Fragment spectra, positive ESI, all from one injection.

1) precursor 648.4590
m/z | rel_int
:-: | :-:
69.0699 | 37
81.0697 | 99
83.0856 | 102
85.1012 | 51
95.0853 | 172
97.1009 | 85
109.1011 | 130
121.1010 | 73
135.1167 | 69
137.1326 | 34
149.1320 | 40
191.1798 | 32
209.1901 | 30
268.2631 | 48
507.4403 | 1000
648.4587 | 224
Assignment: Lipid: PE 29:1 (C34H66NO8P, [M+H]+). Eluted at 1195 s.
Peak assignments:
  81.0697 C6H9+
  83.0856 C6H11+
  85.1012 C6H13+
  95.0853 C7H11+
  97.1009 C7H13+
  109.1011 C8H13+
  121.1010 C9H13+
  135.1167 C10H15+
  268.2631 C17H34NO+
  507.4403 C32H59O4+
  648.4587 C34H67NO8P+ (precursor)

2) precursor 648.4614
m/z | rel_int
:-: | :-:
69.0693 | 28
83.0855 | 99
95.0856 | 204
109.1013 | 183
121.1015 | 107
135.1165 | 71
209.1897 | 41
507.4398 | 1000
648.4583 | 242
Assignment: Lipid: PE 29:1 (C34H66NO8P, [M+H]+). Eluted at 1182 s.
Peak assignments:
  83.0855 C6H11+
  95.0856 C7H11+
  109.1013 C8H13+
  121.1015 C9H13+
  135.1165 C10H15+
  209.1897 C14H25O+
  507.4398 C32H59O4+
  648.4583 C34H67NO8P+ (precursor)

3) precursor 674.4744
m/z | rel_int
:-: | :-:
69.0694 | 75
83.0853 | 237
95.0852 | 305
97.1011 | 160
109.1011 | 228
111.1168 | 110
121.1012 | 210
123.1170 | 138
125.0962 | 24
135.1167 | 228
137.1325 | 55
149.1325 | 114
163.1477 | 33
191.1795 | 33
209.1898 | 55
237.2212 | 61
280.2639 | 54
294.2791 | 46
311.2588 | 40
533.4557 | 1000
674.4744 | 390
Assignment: PE 31:2, C36H68NO8P, [M+H]+; phosphatidylethanolamine by its class-specific fragments. Sum composition; the individual chains are not resolved. Eluted at 1206 s.
Peak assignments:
  69.0694 C5H9+
  83.0853 C6H11+
  95.0852 C7H11+
  97.1011 C7H13+
  109.1011 C8H13+
  111.1168 C8H15+
  121.1012 C9H13+
  123.1170 C9H15+
  135.1167 C10H15+
  137.1325 C10H17+
  149.1325 C11H17+
  209.1898 C14H25O+
  237.2212 C16H29O+
  280.2639 C18H34NO+
  294.2791 C19H36NO+
  311.2588 C19H35O3+
  533.4557 C34H61O4+
  674.4744 C36H69NO8P+ (precursor)

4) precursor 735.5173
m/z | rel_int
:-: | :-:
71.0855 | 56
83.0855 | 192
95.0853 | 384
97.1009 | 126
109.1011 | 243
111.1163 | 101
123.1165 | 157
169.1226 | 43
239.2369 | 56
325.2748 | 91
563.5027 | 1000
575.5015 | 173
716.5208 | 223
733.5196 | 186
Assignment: C39H76O10P+; most likely C39H75O10P as [M+H]+. No structure assigned. Class: Glycerophospholipids. Confidence 0.94. Eluted at 1205 s.
Peak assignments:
  71.0855 C5H11+
  83.0855 C6H11+
  95.0853 C7H11+
  97.1009 C7H13+
  109.1011 C8H13+
  111.1163 C8H15+
  123.1165 C9H15+
  169.1226 C10H17O2+
  239.2369 C16H31O+
  325.2748 C20H37O3+
  563.5027 C36H67O4+
  575.5015 C37H67O4+

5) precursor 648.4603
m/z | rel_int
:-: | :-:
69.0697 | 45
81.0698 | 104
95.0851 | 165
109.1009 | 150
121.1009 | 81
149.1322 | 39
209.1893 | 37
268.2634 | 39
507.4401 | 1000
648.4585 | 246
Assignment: Fragments are those of a phosphatidylethanolamine. Mass fits PE 29:1, C34H66NO8P, as [M+H]+. Sum composition; the individual chains are not resolved. Eluted at 1183 s.
Peak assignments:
  69.0697 C5H9+
  81.0698 C6H9+
  95.0851 C7H11+
  109.1009 C8H13+
  121.1009 C9H13+
  507.4401 C32H59O4+
  648.4585 C34H67NO8P+ (precursor)

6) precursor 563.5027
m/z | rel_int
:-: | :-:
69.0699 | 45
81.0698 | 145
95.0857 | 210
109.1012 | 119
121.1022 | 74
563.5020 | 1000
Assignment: The ion is C36H67O4+. Confidence 0.91. Eluted at 1193 s.
Peak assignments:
  69.0699 C5H9+
  81.0698 C6H9+
  95.0857 C7H11+
  109.1012 C8H13+
  563.5020 C36H67O4+ (precursor)

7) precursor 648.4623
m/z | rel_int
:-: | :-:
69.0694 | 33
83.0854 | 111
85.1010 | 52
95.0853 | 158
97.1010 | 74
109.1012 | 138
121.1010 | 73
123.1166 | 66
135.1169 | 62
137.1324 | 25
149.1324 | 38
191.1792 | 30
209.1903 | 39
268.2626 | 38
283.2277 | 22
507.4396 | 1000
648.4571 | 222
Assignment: Lipid: PE 29:1 (C34H66NO8P, [M+H]+). Only the total of carbons and double bonds is known. Eluted at 1198 s.
Peak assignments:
  83.0854 C6H11+
  85.1010 C6H13+
  95.0853 C7H11+
  97.1010 C7H13+
  109.1012 C8H13+
  121.1010 C9H13+
  123.1166 C9H15+
  135.1169 C10H15+
  507.4396 C32H59O4+
  648.4571 C34H67NO8P+ (precursor)

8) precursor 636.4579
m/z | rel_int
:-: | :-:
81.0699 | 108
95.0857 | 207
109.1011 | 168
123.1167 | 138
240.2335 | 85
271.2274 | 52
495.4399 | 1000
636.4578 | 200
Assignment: PE 28:0, C33H66NO8P, [M+H]+; phosphatidylethanolamine by its class-specific fragments. Eluted at 1200 s.
Peak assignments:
  81.0699 C6H9+
  95.0857 C7H11+
  109.1011 C8H13+
  123.1167 C9H15+
  240.2335 C15H30NO+
  271.2274 C16H31O3+
  495.4399 C31H59O4+
  636.4578 C33H67NO8P+ (precursor)

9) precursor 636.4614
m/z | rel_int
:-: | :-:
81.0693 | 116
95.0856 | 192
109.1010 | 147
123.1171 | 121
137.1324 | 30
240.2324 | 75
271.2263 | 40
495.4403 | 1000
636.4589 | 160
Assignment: [M+H]+ of PE 28:0, C33H66NO8P (rule-based lipid annotation). Sum composition; the individual chains are not resolved. Eluted at 1201 s.
Peak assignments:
  81.0693 C6H9+
  95.0856 C7H11+
  109.1010 C8H13+
  123.1171 C9H15+
  240.2324 C15H30NO+
  271.2263 C16H31O3+
  495.4403 C31H59O4+
  636.4589 C33H67NO8P+ (precursor)

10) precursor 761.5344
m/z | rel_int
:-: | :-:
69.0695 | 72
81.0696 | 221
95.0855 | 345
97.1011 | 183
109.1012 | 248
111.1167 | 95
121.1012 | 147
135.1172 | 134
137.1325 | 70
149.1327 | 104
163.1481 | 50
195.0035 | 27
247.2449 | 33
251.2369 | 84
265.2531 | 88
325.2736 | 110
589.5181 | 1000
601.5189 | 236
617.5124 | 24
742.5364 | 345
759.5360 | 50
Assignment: C41H78O10P+; most likely C41H77O10P as [M+H]+. No structure assigned. Class: Glycerophospholipids. Confidence 0.98. Eluted at 1182 s.
Peak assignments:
  69.0695 C5H9+
  81.0696 C6H9+
  95.0855 C7H11+
  97.1011 C7H13+
  109.1012 C8H13+
  111.1167 C8H15+
  121.1012 C9H13+
  135.1172 C10H15+
  137.1325 C10H17+
  149.1327 C11H17+
  163.1481 C12H19+
  251.2369 C17H31O+
  265.2531 C18H33O+
  325.2736 C20H37O3+
  589.5181 C38H69O4+
  601.5189 C39H69O4+

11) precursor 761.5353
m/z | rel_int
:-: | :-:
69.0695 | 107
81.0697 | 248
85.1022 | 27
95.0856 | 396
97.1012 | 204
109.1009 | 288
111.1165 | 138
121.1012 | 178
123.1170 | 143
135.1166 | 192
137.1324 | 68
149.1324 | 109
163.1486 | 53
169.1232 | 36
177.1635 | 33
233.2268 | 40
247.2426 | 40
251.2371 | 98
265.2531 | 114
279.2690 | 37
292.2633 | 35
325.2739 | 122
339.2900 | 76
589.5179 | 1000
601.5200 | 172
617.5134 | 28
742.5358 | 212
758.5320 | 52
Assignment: C41H78O10P+; most likely C41H77O10P as [M+H]+. No structure assigned. Class: Glycerophospholipids. Confidence 0.97. Eluted at 1194 s.
Peak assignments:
  69.0695 C5H9+
  81.0697 C6H9+
  95.0856 C7H11+
  97.1012 C7H13+
  109.1009 C8H13+
  111.1165 C8H15+
  121.1012 C9H13+
  123.1170 C9H15+
  135.1166 C10H15+
  137.1324 C10H17+
  149.1324 C11H17+
  163.1486 C12H19+
  233.2268 C17H29+
  251.2371 C17H31O+
  265.2531 C18H33O+
  325.2739 C20H37O3+
  339.2900 C21H39O3+
  589.5179 C38H69O4+
  601.5200 C39H69O4+

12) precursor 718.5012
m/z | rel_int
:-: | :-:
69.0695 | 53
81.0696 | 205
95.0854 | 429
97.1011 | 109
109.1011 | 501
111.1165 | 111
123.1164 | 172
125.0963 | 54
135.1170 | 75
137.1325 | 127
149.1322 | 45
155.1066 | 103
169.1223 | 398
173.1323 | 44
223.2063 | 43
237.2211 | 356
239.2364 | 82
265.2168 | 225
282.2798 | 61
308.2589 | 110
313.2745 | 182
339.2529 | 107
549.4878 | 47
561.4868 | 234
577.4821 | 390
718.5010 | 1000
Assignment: Ion formula probably C38H73NO9P+. Confidence 0.50. Eluted at 1157 s.
Peak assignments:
  69.0695 C5H9+
  81.0696 C6H9+
  95.0854 C7H11+
  97.1011 C7H13+
  109.1011 C8H13+
  111.1165 C8H15+
  123.1164 C9H15+
  125.0963 C8H13O+
  135.1170 C10H15+
  137.1325 C10H17+
  149.1322 C11H17+
  155.1066 C9H15O2+
  169.1223 C10H17O2+
  173.1323 C13H17+
  223.2063 C15H27O+
  237.2211 C16H29O+
  239.2364 C16H31O+
  265.2168 C17H29O2+
  282.2798 C18H36NO+
  308.2589 C19H34NO2+
  313.2745 C19H37O3+
  339.2529 C20H35O4+
  549.4878 C35H65O4+
  561.4868 C36H65O4+
  577.4821 C36H65O5+
  718.5010 C38H73NO9P+ (precursor)

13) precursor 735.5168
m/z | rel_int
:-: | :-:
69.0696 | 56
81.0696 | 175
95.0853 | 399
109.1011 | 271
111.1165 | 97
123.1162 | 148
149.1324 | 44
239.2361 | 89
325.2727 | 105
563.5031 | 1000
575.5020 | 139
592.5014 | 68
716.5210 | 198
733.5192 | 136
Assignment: C39H76O10P+; most likely C39H75O10P as [M+H]+. No structure assigned. Class: Glycerophospholipids. Confidence 0.94. Eluted at 1207 s.
Peak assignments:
  69.0696 C5H9+
  81.0696 C6H9+
  95.0853 C7H11+
  109.1011 C8H13+
  111.1165 C8H15+
  123.1162 C9H15+
  149.1324 C11H17+
  239.2361 C16H31O+
  325.2727 C20H37O3+
  563.5031 C36H67O4+
  575.5020 C37H67O4+

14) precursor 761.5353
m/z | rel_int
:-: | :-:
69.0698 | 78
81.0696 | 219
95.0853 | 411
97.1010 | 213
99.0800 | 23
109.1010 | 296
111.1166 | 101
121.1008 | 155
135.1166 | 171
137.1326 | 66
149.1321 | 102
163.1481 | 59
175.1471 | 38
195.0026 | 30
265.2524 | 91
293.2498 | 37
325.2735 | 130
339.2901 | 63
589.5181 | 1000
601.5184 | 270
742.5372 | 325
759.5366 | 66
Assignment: C41H78O10P+; most likely C41H77O10P as [M+H]+. No structure assigned. Class: Glycerophospholipids. Confidence 0.97. Eluted at 1180 s.
Peak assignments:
  69.0698 C5H9+
  81.0696 C6H9+
  95.0853 C7H11+
  97.1010 C7H13+
  109.1010 C8H13+
  111.1166 C8H15+
  121.1008 C9H13+
  135.1166 C10H15+
  137.1326 C10H17+
  149.1321 C11H17+
  163.1481 C12H19+
  265.2524 C18H33O+
  325.2735 C20H37O3+
  339.2901 C21H39O3+
  589.5181 C38H69O4+
  601.5184 C39H69O4+

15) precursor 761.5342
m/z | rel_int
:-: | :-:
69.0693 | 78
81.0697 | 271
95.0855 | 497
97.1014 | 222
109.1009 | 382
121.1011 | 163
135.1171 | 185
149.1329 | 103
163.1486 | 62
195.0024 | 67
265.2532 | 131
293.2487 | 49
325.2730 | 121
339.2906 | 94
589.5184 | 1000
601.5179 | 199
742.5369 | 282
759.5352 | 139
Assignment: C41H78O10P+; most likely C41H77O10P as [M+H]+. No structure assigned. Class: Glycerophospholipids. Confidence 0.97. Eluted at 1175 s.
Peak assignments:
  69.0693 C5H9+
  81.0697 C6H9+
  95.0855 C7H11+
  97.1014 C7H13+
  109.1009 C8H13+
  121.1011 C9H13+
  135.1171 C10H15+
  149.1329 C11H17+
  163.1486 C12H19+
  265.2532 C18H33O+
  293.2487 C19H33O2+
  325.2730 C20H37O3+
  339.2906 C21H39O3+
  589.5184 C38H69O4+
  601.5179 C39H69O4+

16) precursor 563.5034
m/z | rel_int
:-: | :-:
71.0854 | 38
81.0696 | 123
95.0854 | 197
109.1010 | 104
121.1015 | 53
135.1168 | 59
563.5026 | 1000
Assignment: The ion is C36H67O4+. Confidence 0.91. Eluted at 1179 s.
Peak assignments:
  71.0854 C5H11+
  81.0696 C6H9+
  95.0854 C7H11+
  109.1010 C8H13+
  121.1015 C9H13+
  135.1168 C10H15+
  563.5026 C36H67O4+ (precursor)

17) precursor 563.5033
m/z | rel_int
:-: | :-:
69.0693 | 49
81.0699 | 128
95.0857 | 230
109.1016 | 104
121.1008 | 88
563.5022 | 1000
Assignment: The ion is C36H67O4+. Confidence 0.91. Eluted at 1195 s.
Peak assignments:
  69.0693 C5H9+
  81.0699 C6H9+
  95.0857 C7H11+
  109.1016 C8H13+
  121.1008 C9H13+
  563.5022 C36H67O4+ (precursor)

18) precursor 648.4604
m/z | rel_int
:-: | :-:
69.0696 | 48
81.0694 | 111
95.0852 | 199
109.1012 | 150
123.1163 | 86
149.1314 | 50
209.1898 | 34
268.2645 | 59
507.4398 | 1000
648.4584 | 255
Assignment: Fragments are those of a phosphatidylethanolamine. Mass fits PE 29:1, C34H66NO8P, as [M+H]+. Sum composition; the individual chains are not resolved. Eluted at 1181 s.
Peak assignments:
  69.0696 C5H9+
  81.0694 C6H9+
  95.0852 C7H11+
  109.1012 C8H13+
  123.1163 C9H15+
  149.1314 C11H17+
  268.2645 C17H34NO+
  507.4398 C32H59O4+
  648.4584 C34H67NO8P+ (precursor)

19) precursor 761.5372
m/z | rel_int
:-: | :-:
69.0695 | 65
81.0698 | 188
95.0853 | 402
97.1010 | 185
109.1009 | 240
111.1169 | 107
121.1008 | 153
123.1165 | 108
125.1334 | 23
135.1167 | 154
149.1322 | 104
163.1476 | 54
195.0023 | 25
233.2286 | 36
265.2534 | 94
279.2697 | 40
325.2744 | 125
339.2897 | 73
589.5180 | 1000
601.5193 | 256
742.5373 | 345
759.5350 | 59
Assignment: C41H78O10P+; most likely C41H77O10P as [M+H]+. No structure assigned. Class: Glycerophospholipids. Confidence 0.98. Eluted at 1181 s.
Peak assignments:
  69.0695 C5H9+
  81.0698 C6H9+
  95.0853 C7H11+
  97.1010 C7H13+
  109.1009 C8H13+
  111.1169 C8H15+
  121.1008 C9H13+
  123.1165 C9H15+
  135.1167 C10H15+
  149.1322 C11H17+
  163.1476 C12H19+
  265.2534 C18H33O+
  279.2697 C19H35O+
  325.2744 C20H37O3+
  339.2897 C21H39O3+
  589.5180 C38H69O4+
  601.5193 C39H69O4+

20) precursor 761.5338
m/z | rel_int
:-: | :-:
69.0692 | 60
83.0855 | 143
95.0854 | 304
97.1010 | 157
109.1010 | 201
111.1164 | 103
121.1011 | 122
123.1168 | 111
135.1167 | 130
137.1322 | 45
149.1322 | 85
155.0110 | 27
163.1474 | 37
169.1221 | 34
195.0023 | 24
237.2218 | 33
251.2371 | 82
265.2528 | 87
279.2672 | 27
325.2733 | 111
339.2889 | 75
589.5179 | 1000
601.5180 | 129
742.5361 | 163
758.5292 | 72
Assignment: C41H78O10P+; most likely C41H77O10P as [M+H]+. No structure assigned. Class: Glycerophospholipids. Confidence 0.97. Eluted at 1196 s.
Peak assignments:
  69.0692 C5H9+
  83.0855 C6H11+
  95.0854 C7H11+
  97.1010 C7H13+
  109.1010 C8H13+
  111.1164 C8H15+
  121.1011 C9H13+
  123.1168 C9H15+
  135.1167 C10H15+
  137.1322 C10H17+
  149.1322 C11H17+
  251.2371 C17H31O+
  265.2528 C18H33O+
  325.2733 C20H37O3+
  339.2889 C21H39O3+
  589.5179 C38H69O4+
  601.5180 C39H69O4+

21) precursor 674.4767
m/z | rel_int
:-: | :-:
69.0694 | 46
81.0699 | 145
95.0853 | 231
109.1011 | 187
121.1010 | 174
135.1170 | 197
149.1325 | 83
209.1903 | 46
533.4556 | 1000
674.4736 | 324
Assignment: PE 31:2, C36H68NO8P, [M+H]+; phosphatidylethanolamine by its class-specific fragments. Only the total of carbons and double bonds is known. Eluted at 1193 s.
Peak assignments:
  69.0694 C5H9+
  81.0699 C6H9+
  95.0853 C7H11+
  109.1011 C8H13+
  121.1010 C9H13+
  135.1170 C10H15+
  149.1325 C11H17+
  209.1903 C14H25O+
  533.4556 C34H61O4+
  674.4736 C36H69NO8P+ (precursor)

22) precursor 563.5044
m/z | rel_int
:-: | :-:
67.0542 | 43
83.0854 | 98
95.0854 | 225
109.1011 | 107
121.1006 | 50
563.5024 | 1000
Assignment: The ion is C36H67O4+. Class: Glycerolipids. Confidence 0.91. Eluted at 1194 s.
Peak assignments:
  67.0542 C5H7+
  83.0854 C6H11+
  95.0854 C7H11+
  109.1011 C8H13+
  121.1006 C9H13+
  563.5024 C36H67O4+ (precursor)

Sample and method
Organism: Pleionea
Instrument: impact II
Study design: Bacteria isolated from Scleractinia corals were cultured on agar or in broth and extracted, either wet or lyophilized. Extracts were tested for activity against pathogenic Vibrio, relevant to Stony Coral Tissue Loss Disease. Media, solvent and LC-MS blanks are included.
Medium: agar
Strain: CnH1-48
Extract: Lyophilized
Data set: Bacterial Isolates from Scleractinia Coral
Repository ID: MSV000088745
